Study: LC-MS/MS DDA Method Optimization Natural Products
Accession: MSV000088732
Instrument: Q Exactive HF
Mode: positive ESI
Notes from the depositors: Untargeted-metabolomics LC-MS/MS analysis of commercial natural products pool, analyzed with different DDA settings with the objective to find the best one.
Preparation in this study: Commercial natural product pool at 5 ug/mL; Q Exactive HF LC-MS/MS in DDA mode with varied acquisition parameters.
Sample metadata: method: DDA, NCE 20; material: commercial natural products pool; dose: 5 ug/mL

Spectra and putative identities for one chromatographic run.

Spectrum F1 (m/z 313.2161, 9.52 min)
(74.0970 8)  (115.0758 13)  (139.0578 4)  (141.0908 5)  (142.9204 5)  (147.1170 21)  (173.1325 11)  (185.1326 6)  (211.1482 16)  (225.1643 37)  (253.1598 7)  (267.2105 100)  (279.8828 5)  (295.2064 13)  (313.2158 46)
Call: Composition C21H29O2+; not identified further.
Peak formulas, by exact mass: m/z 313.2158 precursor | m/z 295.2064 C21H27O+ loss of H2O | m/z 267.2105 C20H27+ loss of CH2O2 | m/z 253.1598 C18H21O+ loss of C3H8O | m/z 225.1643 C17H21+ loss of C4H8O2 | m/z 211.1482 C16H19+ | m/z 185.1326 C14H17+ | m/z 173.1325 C13H17+ | m/z 147.1170 C11H15+ | m/z 141.0908 C8H13O2+ | m/z 115.0758 C6H11O2+

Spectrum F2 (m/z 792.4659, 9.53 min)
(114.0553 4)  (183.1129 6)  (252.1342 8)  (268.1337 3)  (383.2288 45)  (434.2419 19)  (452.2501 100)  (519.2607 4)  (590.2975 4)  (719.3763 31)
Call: No confident match or formula.

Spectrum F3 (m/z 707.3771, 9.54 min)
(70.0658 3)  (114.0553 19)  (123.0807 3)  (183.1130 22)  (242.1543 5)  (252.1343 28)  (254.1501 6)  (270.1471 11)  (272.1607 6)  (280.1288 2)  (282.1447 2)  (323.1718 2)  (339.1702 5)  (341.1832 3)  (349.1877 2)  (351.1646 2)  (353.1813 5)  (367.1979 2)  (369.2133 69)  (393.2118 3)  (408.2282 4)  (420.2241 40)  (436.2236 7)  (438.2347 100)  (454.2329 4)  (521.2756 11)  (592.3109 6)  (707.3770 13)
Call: Ion C37H51N6O8+, likely [M+H]+ of C37H50N6O8; structure open. Class: Peptidomimetics.
Peak formulas, by exact mass: m/z 707.3770 precursor | m/z 521.2756 C29H37N4O5+ | m/z 438.2347 C20H32N5O6+ | m/z 436.2236 C25H30N3O4+ | m/z 420.2241 C20H30N5O5+ | m/z 369.2133 C17H29N4O5+ | m/z 353.1813 C16H25N4O5+ | m/z 339.1702 C20H23N2O3+ | m/z 272.1607 C12H22N3O4+ | m/z 254.1501 C12H20N3O3+ | m/z 252.1343 C12H18N3O3+ | m/z 242.1543 C16H20NO+ | m/z 183.1130 C9H15N2O2+ | m/z 114.0553 C5H8NO2+

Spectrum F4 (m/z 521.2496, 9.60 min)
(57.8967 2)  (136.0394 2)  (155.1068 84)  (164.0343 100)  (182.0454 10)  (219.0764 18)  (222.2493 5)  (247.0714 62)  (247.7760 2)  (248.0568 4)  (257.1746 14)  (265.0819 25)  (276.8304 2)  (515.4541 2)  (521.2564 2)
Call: Formula C26H36N2O9, ion [M+H]+. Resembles Antimycin A3 (CCCCC1C(=O)OC(C)C(NC(=O)c2cccc(NC=O)c2O)C(=O)OC(C)C1OC(=O)CC(C)C) but not peak for peak; possibly an isomer. (Benzenoids / Benzene and substituted derivatives).
Peak formulas, by exact mass: m/z 265.0819 C12H13N2O5+ | m/z 257.1746 C14H25O4+ | m/z 247.0714 C12H11N2O4+ | m/z 219.0764 C11H11N2O3+ | m/z 182.0454 C8H8NO4+ | m/z 164.0343 C8H6NO3+ | m/z 155.1068 C9H15O2+ | m/z 136.0394 C7H6NO2+

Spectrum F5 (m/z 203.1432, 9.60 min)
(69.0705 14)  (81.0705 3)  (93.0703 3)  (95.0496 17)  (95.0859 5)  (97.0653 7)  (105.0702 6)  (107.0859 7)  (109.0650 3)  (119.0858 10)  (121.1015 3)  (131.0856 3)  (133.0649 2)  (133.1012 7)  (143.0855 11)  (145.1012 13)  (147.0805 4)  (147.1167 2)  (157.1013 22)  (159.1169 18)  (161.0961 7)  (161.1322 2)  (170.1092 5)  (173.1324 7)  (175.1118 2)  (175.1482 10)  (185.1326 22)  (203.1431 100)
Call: Composition C14H19O+; not identified further.
Peak formulas, by exact mass: m/z 203.1431 precursor | m/z 185.1326 C14H17+ loss of H2O | m/z 175.1482 C13H19+ loss of CO | m/z 175.1118 C12H15O+ loss of C2H4 | m/z 173.1324 C13H17+ loss of CH2O | m/z 170.1092 C13H14+• | m/z 161.1322 C12H17+ loss of C2H2O | m/z 161.0961 C11H13O+ loss of C3H6 | m/z 159.1169 C12H15+ loss of C2H4O | m/z 157.1013 C12H13+ loss of C2H6O | m/z 147.1167 C11H15+ loss of C3H4O | m/z 147.0805 C10H11O+ loss of C4H8 | m/z 145.1012 C11H13+ loss of C3H6O | m/z 143.0855 C11H11+ loss of C3H8O | m/z 133.1012 C10H13+ loss of C4H6O | m/z 133.0649 C9H9O+ loss of C5H10 | m/z 131.0856 C10H11+ loss of C4H8O | m/z 121.1015 C9H13+ loss of C5H6O | m/z 119.0858 C9H11+ loss of C5H8O | m/z 109.0650 C7H9O+ loss of C7H10 | m/z 107.0859 C8H11+ loss of C6H8O | m/z 105.0702 C8H9+ loss of C6H10O | m/z 97.0653 C6H9O+ | m/z 95.0859 C7H11+ | m/z 95.0496 C6H7O+ | m/z 93.0703 C7H9+ | m/z 81.0705 C6H9+ | m/z 69.0705 C5H9+

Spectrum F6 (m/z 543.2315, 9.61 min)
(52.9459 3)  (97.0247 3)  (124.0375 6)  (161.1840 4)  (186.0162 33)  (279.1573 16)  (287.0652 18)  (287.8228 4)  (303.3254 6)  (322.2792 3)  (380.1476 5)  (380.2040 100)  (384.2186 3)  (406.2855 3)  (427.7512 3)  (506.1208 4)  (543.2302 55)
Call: [M+Na]+ of C26H36N2O9: Antimycin A3, CCCCC1C(=O)OC(C)C(NC(=O)c2cccc(NC=O)c2O)C(=O)OC(C)C1OC(=O)CC(C)C, or an isomer much like it. Class: Benzene and substituted derivatives.
Ranked candidates for C26H36N2O9 [M+Na]+: Antimycin A3, CCCCC1C(=O)OC(C)C(NC(=O)c2cccc(NC=O)c2O)C(=O)OC(C)C1OC(=O)CC(C)C (0.37) | Antimycin A3a 2'R-epimer, CCCCC1C(=O)OC(C)C(NC(=O)c2cccc(NC=O)c2O)C(=O)OC(C)C1OC(=O)C(C)CC (0.06) | CCCCOC1C(C)OC(=O)C(NC(=O)c2cccc(NC=O)c2O)C(C)OC(=O)C1CCC1COC1 (0.06) | CCCCC1C(=O)OC(C)C(NC(=O)c2ccc(NC=O)c(O)c2)C(=O)OC(C)C1OC(=O)C(C)(C)C (0.04) | not listed (0.47)
Peak formulas, by exact mass: m/z 543.2302 precursor | m/z 380.2040 C18H31NNaO6+ | m/z 380.1476 C20H23NNaO5+ | m/z 279.1573 C14H24NaO4+ | m/z 186.0162 C8H5NNaO3+ | m/z 124.0375 C4H7NNaO2+

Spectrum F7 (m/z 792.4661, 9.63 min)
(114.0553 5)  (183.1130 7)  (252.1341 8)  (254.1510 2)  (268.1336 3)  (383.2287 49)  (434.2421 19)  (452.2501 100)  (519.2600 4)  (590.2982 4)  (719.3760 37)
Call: No confident match or formula.

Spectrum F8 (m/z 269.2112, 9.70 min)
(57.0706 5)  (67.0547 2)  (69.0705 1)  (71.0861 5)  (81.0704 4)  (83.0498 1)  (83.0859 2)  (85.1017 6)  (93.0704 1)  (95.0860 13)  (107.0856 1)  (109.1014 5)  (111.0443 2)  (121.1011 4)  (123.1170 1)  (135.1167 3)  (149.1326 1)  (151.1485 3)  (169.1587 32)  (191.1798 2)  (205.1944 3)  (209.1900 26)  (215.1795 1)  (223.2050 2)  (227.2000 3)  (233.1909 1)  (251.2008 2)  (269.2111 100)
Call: Composition C16H29O3+; not identified further.
Peak formulas, by exact mass: m/z 269.2111 precursor | m/z 251.2008 C16H27O2+ loss of H2O | m/z 227.2000 C14H27O2+ loss of C2H2O | m/z 223.2050 C15H27O+ loss of CH2O2 | m/z 209.1900 C14H25O+ loss of C2H4O2 | m/z 205.1944 C15H25+ loss of CH2O2 + H2O | m/z 191.1798 C14H23+ loss of C2H6O3 | m/z 169.1587 C11H21O+ | m/z 151.1485 C11H19+ | m/z 149.1326 C11H17+ | m/z 135.1167 C10H15+ | m/z 123.1170 C9H15+ | m/z 121.1011 C9H13+ | m/z 111.0443 C6H7O2+ | m/z 109.1014 C8H13+ | m/z 95.0860 C7H11+ | m/z 85.1017 C6H13+ | m/z 83.0859 C6H11+ | m/z 81.0704 C6H9+ | m/z 71.0861 C5H11+ | m/z 67.0547 C5H7+ | m/z 57.0706 C4H9+
